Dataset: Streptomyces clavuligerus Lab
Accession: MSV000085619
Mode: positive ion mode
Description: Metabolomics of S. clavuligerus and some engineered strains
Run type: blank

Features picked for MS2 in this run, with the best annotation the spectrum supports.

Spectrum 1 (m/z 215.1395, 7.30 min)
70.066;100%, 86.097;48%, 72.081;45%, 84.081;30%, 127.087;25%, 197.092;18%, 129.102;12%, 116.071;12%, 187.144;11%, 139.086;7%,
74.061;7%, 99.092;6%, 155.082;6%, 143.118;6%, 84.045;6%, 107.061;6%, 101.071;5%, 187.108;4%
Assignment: Likely formula C10H18N2O3 ([M+H]+, ion C10H19N2O3+). Confidence 0.82.
Assigned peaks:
- 187.144 C9H19N2O2+ (CO lost)
- 155.082 C7H11N2O2+ (C3H8O lost)
- 143.118 C7H15N2O+ (C3H4O2 lost)
- 139.086 C7H11N2O+ (C3H8O2 lost)
- 129.102 C6H13N2O+ (C4H6O2 lost)
- 127.087 C6H11N2O+ (C4H8O2 lost)
- 116.071 C5H10NO2+ (C5H9NO lost)
- 107.061 C6H7N2+ (C4H12O3 lost)
- 101.071 C4H9N2O+ (C6H10O2 lost)
- 99.092 C5H11N2+ (C5H8O3 lost)
- 86.097 C5H12N+ (C5H7NO3 lost)
- 84.081 C5H10N+ (C5H9NO3 lost)
- 84.045 C4H6NO+ (C6H13NO2 lost)
- 74.061 C3H8NO+ (C7H11NO2 lost)
- 72.081 C4H10N+ (C6H9NO3 lost)
- 70.066 C4H8N+ (C6H11NO3 lost)
Chance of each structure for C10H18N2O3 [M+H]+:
- H-Pro-Val-OH, CC(C)C(NC(=O)C1CCCN1)C(=O)O 0.11
- something else 0.89

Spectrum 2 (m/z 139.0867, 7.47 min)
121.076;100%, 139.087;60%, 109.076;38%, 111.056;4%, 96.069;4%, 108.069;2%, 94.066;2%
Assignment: The ion is C7H11N2O+. Confidence 1.00.
Assigned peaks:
- 139.087 precursor
- 121.076 C7H9N2+ (H2O lost)
- 109.076 C6H9N2+ (CH2O lost)

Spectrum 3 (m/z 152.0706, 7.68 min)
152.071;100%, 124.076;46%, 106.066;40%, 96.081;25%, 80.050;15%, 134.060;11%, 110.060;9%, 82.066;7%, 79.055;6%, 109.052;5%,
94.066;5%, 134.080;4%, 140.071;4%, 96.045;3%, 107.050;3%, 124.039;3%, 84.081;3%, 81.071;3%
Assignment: The ion is C8H10NO2+. Confidence 1.00.
Assigned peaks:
- 152.071 precursor
- 134.060 C8H8NO+ (H2O lost)
- 124.076 C7H10NO+ (CO lost)
- 124.039 C6H6NO2+ (C2H4 lost)
- 110.060 C6H8NO+ (C2H2O lost)
- 109.052 C6H7NO+•
- 107.050 C7H7O+ (CH3NO lost)
- 106.066 C7H8N+ (CH2O2 lost)
- 96.081 C6H10N+ (C2O2 lost)
- 96.045 C5H6NO+ (C3H4O lost)
- 94.066 C6H8N+ (C2H2O2 lost)
- 82.066 C5H8N+ (C3H2O2 lost)
- 81.071 C6H9+ (C2HNO2 lost)
- 80.050 C5H6N+ (C3H4O2 lost)
- 79.055 C6H7+ (C2H3NO2 lost)

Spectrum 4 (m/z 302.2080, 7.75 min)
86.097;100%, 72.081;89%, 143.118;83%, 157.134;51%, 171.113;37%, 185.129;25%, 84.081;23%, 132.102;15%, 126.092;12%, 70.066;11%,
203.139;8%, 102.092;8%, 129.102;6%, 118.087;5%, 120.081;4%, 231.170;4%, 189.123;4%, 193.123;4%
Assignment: Likely formula C14H27N3O4 ([M+H]+, ion C14H28N3O4+). Confidence 0.96.
Assigned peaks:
- 231.170 C11H23N2O3+ (C3H5NO lost)
- 203.139 C9H19N2O3+ (C5H9NO lost)
- 189.123 C8H17N2O3+ (C6H11NO lost)
- 185.129 C9H17N2O2+ (C5H11NO2 lost)
- 171.113 C8H15N2O2+ (C6H13NO2 lost)
- 157.134 C8H17N2O+ (C6H11NO3 lost)
- 143.118 C7H15N2O+ (C7H13NO3 lost)
- 132.102 C6H14NO2+ (C8H14N2O2 lost)
- 129.102 C6H13N2O+ (C8H15NO3 lost)
- 126.092 C7H12NO+ (C7H16N2O3 lost)
- 120.081 C8H10N+ (C6H18N2O4 lost)
- 118.087 C5H12NO2+ (C9H16N2O2 lost)
- 102.092 C5H12NO+
- 86.097 C5H12N+
- 84.081 C5H10N+
- 72.081 C4H10N+
- 70.066 C4H8N+
Chance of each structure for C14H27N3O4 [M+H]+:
- Ala-Val-Ile, CCC(C)C(NC(=O)C(NC(=O)C(C)N)C(C)C)C(=O)O 0.17
- Ala-Val-Leu, CC(C)CC(NC(=O)C(NC(=O)C(C)N)C(C)C)C(=O)O 0.12
- something else 0.71

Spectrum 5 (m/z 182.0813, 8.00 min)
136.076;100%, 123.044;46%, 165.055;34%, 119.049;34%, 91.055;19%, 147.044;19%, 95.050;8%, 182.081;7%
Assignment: The ion is C9H12NO3+. Confidence 1.00.
Assigned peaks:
- 182.081 precursor
- 165.055 C9H9O3+ (NH3 lost)
- 147.044 C9H7O2+ (H2O + NH3 lost)
- 136.076 C8H10NO+ (CH2O2 lost)
- 123.044 C7H7O2+ (C2H5NO lost)
- 119.049 C8H7O+ (CH5NO2 lost)
- 95.050 C6H7O+ (C3H5NO2 lost)
- 91.055 C7H7+ (C2H5NO3 lost)

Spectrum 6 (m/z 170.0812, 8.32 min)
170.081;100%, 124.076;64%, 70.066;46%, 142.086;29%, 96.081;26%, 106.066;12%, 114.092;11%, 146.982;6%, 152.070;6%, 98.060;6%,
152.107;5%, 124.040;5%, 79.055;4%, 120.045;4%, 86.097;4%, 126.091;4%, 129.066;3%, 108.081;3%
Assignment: The ion is C8H12NO3+. Confidence 1.00.
Assigned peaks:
- 170.081 precursor
- 152.070 C8H10NO2+ (H2O lost)
- 142.086 C7H12NO2+ (CO lost)
- 126.091 C7H12NO+ (CO2 lost)
- 124.076 C7H10NO+ (CH2O2 lost)
- 124.040 C6H6NO2+ (C2H6O lost)
- 120.045 C7H6NO+ (CH6O2 lost)
- 114.092 C6H12NO+ (C2O2 lost)
- 108.081 C7H10N+ (CH2O3 lost)
- 106.066 C7H8N+ (CH2O2 + H2O lost)
- 98.060 C5H8NO+ (C3H4O2 lost)
- 96.081 C6H10N+ (C2H2O3 lost)
- 86.097 C5H12N+ (C3O3 lost)
- 79.055 C6H7+ (C2H5NO3 lost)
- 70.066 C4H8N+ (C4H4O3 lost)
Chance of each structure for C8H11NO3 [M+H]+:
- CC1OC(=O)C2CCCN2C1=O 0.13
- something else 0.87

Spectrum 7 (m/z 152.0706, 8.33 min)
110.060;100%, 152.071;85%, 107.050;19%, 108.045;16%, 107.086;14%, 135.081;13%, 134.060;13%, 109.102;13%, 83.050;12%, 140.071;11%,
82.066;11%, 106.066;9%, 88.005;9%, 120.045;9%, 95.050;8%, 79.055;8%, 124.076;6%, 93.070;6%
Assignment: The ion is C8H10NO2+. Confidence 1.00.
Assigned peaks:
- 152.071 precursor
- 134.060 C8H8NO+ (H2O lost)
- 124.076 C7H10NO+ (CO lost)
- 120.045 C7H6NO+ (CH4O lost)
- 110.060 C6H8NO+ (C2H2O lost)
- 108.045 C6H6NO+ (C2H4O lost)
- 107.050 C7H7O+ (CH3NO lost)
- 106.066 C7H8N+ (CH2O2 lost)
- 95.050 C6H7O+ (C2H3NO lost)
- 93.070 C7H9+ (CHNO2 lost)
- 83.050 C5H7O+ (C3H3NO lost)
- 82.066 C5H8N+ (C3H2O2 lost)
- 79.055 C6H7+ (C2H3NO2 lost)

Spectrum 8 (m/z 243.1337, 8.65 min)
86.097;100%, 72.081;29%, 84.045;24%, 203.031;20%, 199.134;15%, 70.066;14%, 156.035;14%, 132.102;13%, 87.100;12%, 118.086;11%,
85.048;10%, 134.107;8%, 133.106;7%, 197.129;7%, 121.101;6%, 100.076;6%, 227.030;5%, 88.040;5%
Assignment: Likely formula C11H18N2O4 ([M+H]+, ion C11H19N2O4+). Confidence 0.83.
Assigned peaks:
- 197.129 C10H17N2O2+ (CH2O2 lost)
- 132.102 C6H14NO2+ (C5H5NO2 lost)
- 121.101 C9H13+ (C2H6N2O4 lost)
- 118.086 C5H12NO2+ (C6H7NO2 lost)
- 100.076 C5H10NO+ (C6H9NO3 lost)
- 88.040 C3H6NO2+ (C8H13NO2 lost)
- 86.097 C5H12N+ (C6H7NO4 lost)
- 84.045 C4H6NO+ (C7H13NO3 lost)
- 72.081 C4H10N+ (C7H9NO4 lost)
- 70.066 C4H8N+ (C7H11NO4 lost)

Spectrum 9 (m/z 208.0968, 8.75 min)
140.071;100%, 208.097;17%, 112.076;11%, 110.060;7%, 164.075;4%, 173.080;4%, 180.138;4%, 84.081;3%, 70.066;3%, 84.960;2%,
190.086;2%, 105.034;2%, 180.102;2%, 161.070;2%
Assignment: Likely formula C11H13NO3 ([M+H]+, ion C11H14NO3+). Confidence 0.97.
Assigned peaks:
- 208.097 precursor
- 140.071 C7H10NO2+ (C4H4O lost)
- 112.076 C6H10NO+ (C5H4O2 lost)
- 110.060 C6H8NO+ (C5H6O2 lost)
Chance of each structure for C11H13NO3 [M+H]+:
- 1-[2-(furan-2-yl)-2-oxoethyl]piperidin-2-one, O=C(CN1CCCCC1=O)c1ccco1 0.38
- something else 0.62

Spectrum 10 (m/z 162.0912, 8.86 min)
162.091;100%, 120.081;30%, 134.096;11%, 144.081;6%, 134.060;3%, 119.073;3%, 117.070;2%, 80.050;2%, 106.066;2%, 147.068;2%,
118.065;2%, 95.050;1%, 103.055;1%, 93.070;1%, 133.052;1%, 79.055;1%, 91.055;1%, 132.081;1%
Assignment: The ion is C10H12NO+. Confidence 1.00.
Assigned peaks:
- 162.091 precursor
- 144.081 C10H10N+ (H2O lost)
- 134.096 C9H12N+ (CO lost)
- 134.060 C8H8NO+ (C2H4 lost)
- 120.081 C8H10N+ (C2H2O lost)
- 118.065 C8H8N+ (C2H4O lost)
- 117.070 C9H9+ (CH3NO lost)
- 106.066 C7H8N+ (C3H4O lost)
- 103.055 C8H7+ (C2H5NO lost)
- 95.050 C6H7O+ (C4H5N lost)
- 93.070 C7H9+ (C3H3NO lost)
- 80.050 C5H6N+ (C5H6O lost)

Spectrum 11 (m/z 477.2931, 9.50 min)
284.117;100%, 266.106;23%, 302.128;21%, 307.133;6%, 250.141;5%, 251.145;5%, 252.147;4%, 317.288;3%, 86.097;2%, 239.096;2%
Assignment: Unassigned.

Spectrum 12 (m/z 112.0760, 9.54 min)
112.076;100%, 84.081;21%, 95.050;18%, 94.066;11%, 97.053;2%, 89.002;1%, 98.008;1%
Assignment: The ion is C6H10NO+. Confidence 1.00.
Assigned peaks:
- 112.076 precursor
- 95.050 C6H7O+ (NH3 lost)
- 94.066 C6H8N+ (H2O lost)
- 84.081 C5H10N+ (CO lost)

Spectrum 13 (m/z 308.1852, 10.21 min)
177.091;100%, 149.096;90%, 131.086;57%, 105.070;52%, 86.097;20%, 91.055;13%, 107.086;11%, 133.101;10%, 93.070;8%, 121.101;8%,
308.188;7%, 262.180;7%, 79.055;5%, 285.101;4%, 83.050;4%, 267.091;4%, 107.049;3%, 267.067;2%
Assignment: C-7-methyl substituted CFA-Ile, C17H25NO4, [M+H]+, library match (level 2). SMILES CCC(C)C(NC(=O)C1=CC(C)CC2C(=O)CCC12)C(=O)O No standard was run, so an isomer is possible.
Assigned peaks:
- 308.188 precursor
- 262.180 C16H24NO2+ (CH2O2 lost)
- 177.091 C11H13O2+ (C6H13NO2 lost)
- 149.096 C10H13O+ (C7H13NO3 lost)
- 133.101 C10H13+ (C7H13NO4 lost)
- 131.086 C10H11+ (C7H15NO4 lost)
- 121.101 C9H13+ (C8H13NO4 lost)
- 107.086 C8H11+
- 107.049 C7H7O+
- 105.070 C8H9+
- 93.070 C7H9+
- 91.055 C7H7+
- 86.097 C5H12N+
- 83.050 C5H7O+
- 79.055 C6H7+

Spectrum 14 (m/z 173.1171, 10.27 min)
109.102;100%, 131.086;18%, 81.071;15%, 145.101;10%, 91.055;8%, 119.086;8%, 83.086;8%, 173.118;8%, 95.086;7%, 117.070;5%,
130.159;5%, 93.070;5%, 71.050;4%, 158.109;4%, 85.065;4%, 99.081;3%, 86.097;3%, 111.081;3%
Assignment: The ion is C9H17O3+. Confidence 1.00.
Assigned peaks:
- 173.118 precursor
- 119.086 C9H11+ (3 H2O lost)
- 109.102 C8H13+ (CH2O2 + H2O lost)
- 95.086 C7H11+ (C2H6O3 lost)
- 93.070 C7H9+ (C2H8O3 lost)
- 91.055 C7H7+ (C2H10O3 lost)
- 83.086 C6H11+ (C3H6O3 lost)
- 81.071 C6H9+ (C3H8O3 lost)

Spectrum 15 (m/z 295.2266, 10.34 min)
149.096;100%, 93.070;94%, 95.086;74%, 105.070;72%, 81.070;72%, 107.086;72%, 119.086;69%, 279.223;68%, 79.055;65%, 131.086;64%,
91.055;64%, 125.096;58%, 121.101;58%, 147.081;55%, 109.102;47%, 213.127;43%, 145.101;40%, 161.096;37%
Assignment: Likely formula C18H30O3 ([M+H]+, ion C18H31O3+). Confidence 0.92.
Assigned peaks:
- 161.096 C11H13O+ (C7H18O2 lost)
- 149.096 C10H13O+ (C8H18O2 lost)
- 147.081 C10H11O+ (C8H20O2 lost)
- 145.101 C11H13+ (C7H18O3 lost)
- 131.086 C10H11+ (C8H20O3 lost)
- 125.096 C8H13O+ (C10H18O2 lost)
- 121.101 C9H13+ (C9H18O3 lost)
- 119.086 C9H11+ (C9H20O3 lost)
- 109.102 C8H13+ (C10H18O3 lost)
- 107.086 C8H11+ (C10H20O3 lost)
- 105.070 C8H9+ (C10H22O3 lost)
- 95.086 C7H11+
- 93.070 C7H9+
- 91.055 C7H7+
- 81.070 C6H9+
- 79.055 C6H7+

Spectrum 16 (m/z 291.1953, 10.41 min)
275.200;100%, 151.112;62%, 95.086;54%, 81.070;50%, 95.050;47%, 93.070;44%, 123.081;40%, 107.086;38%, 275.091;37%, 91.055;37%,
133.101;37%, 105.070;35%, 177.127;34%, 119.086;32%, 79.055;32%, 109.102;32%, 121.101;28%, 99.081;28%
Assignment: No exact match. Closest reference: FA 18:2;O3 ([M+H-2H2O]+ 293.2111), shifted by -2.0157 (-H2). That gives C18H27O3+. The link is tentative.
Assigned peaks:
- 151.112 C10H15O+ (C8H12O2 lost)
- 133.101 C10H13+ (C8H14O3 lost)
- 123.081 C8H11O+ (C10H16O2 lost)
- 121.101 C9H13+ (C9H14O3 lost)
- 119.086 C9H11+ (C9H16O3 lost)
- 109.102 C8H13+ (C10H14O3 lost)
- 107.086 C8H11+ (C10H16O3 lost)
- 105.070 C8H9+ (C10H18O3 lost)
- 95.086 C7H11+ (C11H16O3 lost)
- 95.050 C6H7O+ (C12H20O2 lost)
- 93.070 C7H9+ (C11H18O3 lost)
- 91.055 C7H7+
- 81.070 C6H9+
- 79.055 C6H7+

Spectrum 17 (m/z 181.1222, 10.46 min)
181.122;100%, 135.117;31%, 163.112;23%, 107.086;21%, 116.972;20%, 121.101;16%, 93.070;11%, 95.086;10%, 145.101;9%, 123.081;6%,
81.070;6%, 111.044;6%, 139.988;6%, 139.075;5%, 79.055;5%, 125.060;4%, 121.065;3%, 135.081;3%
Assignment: Neutral formula C11H16O2 ([M+H]+); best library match Dihydroactinidiolide, SMILES CC1(C)CCCC2(C)OC(=O)C=C12.
Assigned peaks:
- 181.122 precursor
- 163.112 C11H15O+ (H2O lost)
- 145.101 C11H13+ (2 H2O lost)
- 139.075 C8H11O2+ (C3H6 lost)
- 135.117 C10H15+ (CH2O2 lost)
- 125.060 C7H9O2+ (C4H8 lost)
- 123.081 C8H11O+ (C3H6O lost)
- 121.101 C9H13+ (C2H4O2 lost)
- 121.065 C8H9O+ (C3H8O lost)
- 111.044 C6H7O2+ (C5H10 lost)
- 107.086 C8H11+ (C3H6O2 lost)
- 95.086 C7H11+ (C4H6O2 lost)
- 93.070 C7H9+ (C4H8O2 lost)
- 81.070 C6H9+ (C5H8O2 lost)
- 79.055 C6H7+ (C5H10O2 lost)

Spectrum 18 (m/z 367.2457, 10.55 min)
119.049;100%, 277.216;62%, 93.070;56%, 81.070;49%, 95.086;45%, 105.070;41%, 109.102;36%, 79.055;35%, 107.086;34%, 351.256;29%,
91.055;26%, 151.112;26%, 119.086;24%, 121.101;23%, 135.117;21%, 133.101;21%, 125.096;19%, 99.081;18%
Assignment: The ion is C21H35O5+. Confidence 0.98.
Assigned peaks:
- 277.216 C18H29O2+ (C3H6O3 lost)
- 151.112 C10H15O+
- 135.117 C10H15+
- 133.101 C10H13+
- 125.096 C8H13O+
- 121.101 C9H13+
- 119.086 C9H11+
- 119.049 C8H7O+
- 109.102 C8H13+
- 107.086 C8H11+
- 105.070 C8H9+
- 99.081 C6H11O+
- 95.086 C7H11+
- 93.070 C7H9+
- 91.055 C7H7+
- 81.070 C6H9+
- 79.055 C6H7+

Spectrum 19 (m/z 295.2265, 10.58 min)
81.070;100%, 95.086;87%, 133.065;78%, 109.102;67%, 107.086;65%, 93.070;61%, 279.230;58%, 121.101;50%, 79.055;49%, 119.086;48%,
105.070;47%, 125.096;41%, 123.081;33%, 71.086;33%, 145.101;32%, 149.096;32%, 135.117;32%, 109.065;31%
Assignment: Likely formula C18H30O3 ([M+H]+, ion C18H31O3+). Confidence 0.89.
Assigned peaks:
- 149.096 C10H13O+ (C8H18O2 lost)
- 145.101 C11H13+ (C7H18O3 lost)
- 135.117 C10H15+ (C8H16O3 lost)
- 133.065 C9H9O+ (C9H22O2 lost)
- 125.096 C8H13O+ (C10H18O2 lost)
- 123.081 C8H11O+ (C10H20O2 lost)
- 121.101 C9H13+ (C9H18O3 lost)
- 119.086 C9H11+ (C9H20O3 lost)
- 109.102 C8H13+ (C10H18O3 lost)
- 109.065 C7H9O+ (C11H22O2 lost)
- 107.086 C8H11+ (C10H20O3 lost)
- 105.070 C8H9+ (C10H22O3 lost)
- 95.086 C7H11+
- 93.070 C7H9+
- 81.070 C6H9+
- 79.055 C6H7+
- 71.086 C5H11+

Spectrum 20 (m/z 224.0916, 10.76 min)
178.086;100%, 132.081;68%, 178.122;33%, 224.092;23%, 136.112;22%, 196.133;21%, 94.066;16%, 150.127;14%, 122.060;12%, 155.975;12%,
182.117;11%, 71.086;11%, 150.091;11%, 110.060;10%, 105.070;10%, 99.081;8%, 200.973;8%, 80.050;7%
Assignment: The ion is C11H14NO4+. Confidence 1.00.
Assigned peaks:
- 224.092 precursor
- 178.086 C10H12NO2+ (CH2O2 lost)
- 150.091 C9H12NO+ (C2H2O3 lost)
- 136.112 C9H14N+ (C2O4 lost)
- 132.081 C9H10N+ (C2H4O4 lost)
- 122.060 C7H8NO+ (C4H6O3 lost)
- 110.060 C6H8NO+ (C5H6O3 lost)
- 105.070 C8H9+ (C3H5NO4 lost)
- 99.081 C6H11O+ (C5H3NO3 lost)
- 94.066 C6H8N+ (C5H6O4 lost)
- 80.050 C5H6N+ (C6H8O4 lost)
- 71.086 C5H11+ (C6H3NO4 lost)

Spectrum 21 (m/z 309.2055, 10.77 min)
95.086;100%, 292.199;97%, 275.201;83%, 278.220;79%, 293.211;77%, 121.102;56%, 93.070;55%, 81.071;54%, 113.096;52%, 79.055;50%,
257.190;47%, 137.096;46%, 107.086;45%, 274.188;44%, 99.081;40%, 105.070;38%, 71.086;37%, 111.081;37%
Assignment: The ion is C18H29O4+. Confidence 0.98.
Assigned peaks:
- 137.096 C9H13O+ (C9H16O3 lost)
- 121.102 C9H13+ (C9H16O4 lost)
- 113.096 C7H13O+ (C11H16O3 lost)
- 111.081 C7H11O+ (C11H18O3 lost)
- 107.086 C8H11+
- 105.070 C8H9+
- 99.081 C6H11O+
- 95.086 C7H11+
- 93.070 C7H9+
- 81.071 C6H9+
- 79.055 C6H7+
- 71.086 C5H11+

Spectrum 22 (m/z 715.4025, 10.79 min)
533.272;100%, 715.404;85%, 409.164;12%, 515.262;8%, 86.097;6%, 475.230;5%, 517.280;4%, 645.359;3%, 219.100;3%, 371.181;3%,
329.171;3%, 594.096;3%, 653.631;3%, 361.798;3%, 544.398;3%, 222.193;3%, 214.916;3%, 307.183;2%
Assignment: No annotation.

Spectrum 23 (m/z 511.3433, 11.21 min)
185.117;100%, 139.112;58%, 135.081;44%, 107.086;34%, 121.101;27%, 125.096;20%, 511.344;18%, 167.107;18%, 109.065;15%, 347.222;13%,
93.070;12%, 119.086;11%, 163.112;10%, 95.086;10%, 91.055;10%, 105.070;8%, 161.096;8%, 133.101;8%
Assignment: The ion is C32H47O5+. Confidence 1.00.
Assigned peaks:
- 511.344 precursor
- 347.222 C21H31O4+ (C11H16O lost)
- 185.117 C10H17O3+
- 167.107 C10H15O2+
- 163.112 C11H15O+
- 161.096 C11H13O+
- 139.112 C9H15O+
- 135.081 C9H11O+
- 133.101 C10H13+
- 125.096 C8H13O+
- 121.101 C9H13+
- 119.086 C9H11+
- 109.065 C7H9O+
- 107.086 C8H11+
- 105.070 C8H9+
- 95.086 C7H11+
- 93.070 C7H9+
- 91.055 C7H7+

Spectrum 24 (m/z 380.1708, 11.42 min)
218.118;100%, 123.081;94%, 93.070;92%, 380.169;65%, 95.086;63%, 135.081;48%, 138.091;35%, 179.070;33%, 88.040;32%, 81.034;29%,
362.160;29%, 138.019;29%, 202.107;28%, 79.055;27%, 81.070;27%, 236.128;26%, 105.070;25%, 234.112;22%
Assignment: Likely formula C19H25NO7 ([M+H]+, ion C19H26NO7+). Confidence 0.78.
Assigned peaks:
- 380.169 precursor
- 362.160 C19H24NO6+ (H2O lost)
- 236.128 C13H18NO3+ (C6H8O4 lost)
- 234.112 C13H16NO3+ (C6H10O4 lost)
- 218.118 C13H16NO2+ (C6H10O5 lost)
- 202.107 C9H16NO4+ (C10H10O3 lost)
- 179.070 C10H11O3+
- 138.091 C8H12NO+
- 138.019 C6H4NO3+
- 135.081 C9H11O+
- 123.081 C8H11O+
- 105.070 C8H9+
- 95.086 C7H11+
- 93.070 C7H9+
- 88.040 C3H6NO2+
- 81.070 C6H9+
- 81.034 C5H5O+
- 79.055 C6H7+

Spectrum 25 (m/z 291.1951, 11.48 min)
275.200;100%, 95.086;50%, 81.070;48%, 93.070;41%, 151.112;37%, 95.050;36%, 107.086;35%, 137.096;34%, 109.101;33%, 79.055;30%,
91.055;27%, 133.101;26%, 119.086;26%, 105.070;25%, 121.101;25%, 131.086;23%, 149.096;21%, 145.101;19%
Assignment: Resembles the [M+H-2H2O]+ spectrum of FA 18:2;O3 (m/z 293.2111); the precursor differs by -H2. Ion formula C18H27O3+. The scaffold is a hypothesis.
Assigned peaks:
- 151.112 C10H15O+ (C8H12O2 lost)
- 149.096 C10H13O+ (C8H14O2 lost)
- 145.101 C11H13+ (C7H14O3 lost)
- 137.096 C9H13O+ (C9H14O2 lost)
- 133.101 C10H13+ (C8H14O3 lost)
- 131.086 C10H11+ (C8H16O3 lost)
- 121.101 C9H13+ (C9H14O3 lost)
- 119.086 C9H11+ (C9H16O3 lost)
- 109.101 C8H13+ (C10H14O3 lost)
- 107.086 C8H11+ (C10H16O3 lost)
- 105.070 C8H9+ (C10H18O3 lost)
- 95.086 C7H11+ (C11H16O3 lost)
- 95.050 C6H7O+ (C12H20O2 lost)
- 93.070 C7H9+ (C11H18O3 lost)
- 91.055 C7H7+
- 81.070 C6H9+
- 79.055 C6H7+

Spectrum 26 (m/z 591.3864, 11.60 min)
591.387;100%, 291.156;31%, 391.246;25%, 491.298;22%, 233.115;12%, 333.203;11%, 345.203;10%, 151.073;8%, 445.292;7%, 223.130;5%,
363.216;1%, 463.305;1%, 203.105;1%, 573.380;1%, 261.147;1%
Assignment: Likely formula C32H56O8 ([M+Na]+, ion C32H56NaO8+). Confidence 0.98.
Assigned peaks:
- 591.387 precursor
- 491.298 C26H44NaO7+ (C6H12O lost)
- 445.292 C25H42NaO5+ (C7H14O3 lost)
- 391.246 C21H36NaO5+
- 345.203 C19H30NaO4+
- 333.203 C18H30NaO4+
- 291.156 C15H24NaO4+
- 233.115 C12H18NaO3+
- 223.130 C11H20NaO3+
- 151.073 C7H12NaO2+

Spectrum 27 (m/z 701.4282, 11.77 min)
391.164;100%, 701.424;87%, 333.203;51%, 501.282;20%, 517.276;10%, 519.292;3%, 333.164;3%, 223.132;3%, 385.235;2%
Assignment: Unassigned.

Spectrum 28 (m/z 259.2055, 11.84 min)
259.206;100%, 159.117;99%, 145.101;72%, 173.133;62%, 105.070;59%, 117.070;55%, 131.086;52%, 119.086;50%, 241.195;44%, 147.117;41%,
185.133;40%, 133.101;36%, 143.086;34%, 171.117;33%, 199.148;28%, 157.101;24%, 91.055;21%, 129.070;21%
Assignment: The ion is C18H27O+. Likely class: Fatty Acyls. Confidence 1.00.
Assigned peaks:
- 259.206 precursor
- 241.195 C18H25+ (H2O lost)
- 199.148 C15H19+ (C3H8O lost)
- 185.133 C14H17+ (C4H10O lost)
- 173.133 C13H17+ (C5H10O lost)
- 171.117 C13H15+ (C5H12O lost)
- 159.117 C12H15+ (C6H12O lost)
- 157.101 C12H13+ (C6H14O lost)
- 147.117 C11H15+ (C7H12O lost)
- 145.101 C11H13+ (C7H14O lost)
- 143.086 C11H11+ (C7H16O lost)
- 133.101 C10H13+ (C8H14O lost)
- 131.086 C10H11+ (C8H16O lost)
- 129.070 C10H9+ (C8H18O lost)
- 119.086 C9H11+ (C9H16O lost)
- 117.070 C9H9+ (C9H18O lost)
- 105.070 C8H9+ (C10H18O lost)
- 91.055 C7H7+ (C11H20O lost)

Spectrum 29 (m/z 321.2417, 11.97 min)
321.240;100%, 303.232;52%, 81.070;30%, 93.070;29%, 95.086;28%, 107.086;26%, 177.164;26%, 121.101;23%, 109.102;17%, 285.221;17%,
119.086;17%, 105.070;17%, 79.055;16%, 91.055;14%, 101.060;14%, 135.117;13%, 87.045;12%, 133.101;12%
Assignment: Tentative: FA 20:4;O (C20H32O3, [M+H]+).
Assigned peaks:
- 321.240 precursor
- 303.232 C20H31O2+ (H2O lost)
- 285.221 C20H29O+ (2 H2O lost)
- 177.164 C13H21+ (C7H12O3 lost)
- 135.117 C10H15+ (C10H18O3 lost)
- 133.101 C10H13+ (C10H20O3 lost)
- 121.101 C9H13+
- 119.086 C9H11+
- 109.102 C8H13+
- 107.086 C8H11+
- 105.070 C8H9+
- 101.060 C5H9O2+
- 95.086 C7H11+
- 93.070 C7H9+
- 91.055 C7H7+
- 81.070 C6H9+
- 79.055 C6H7+
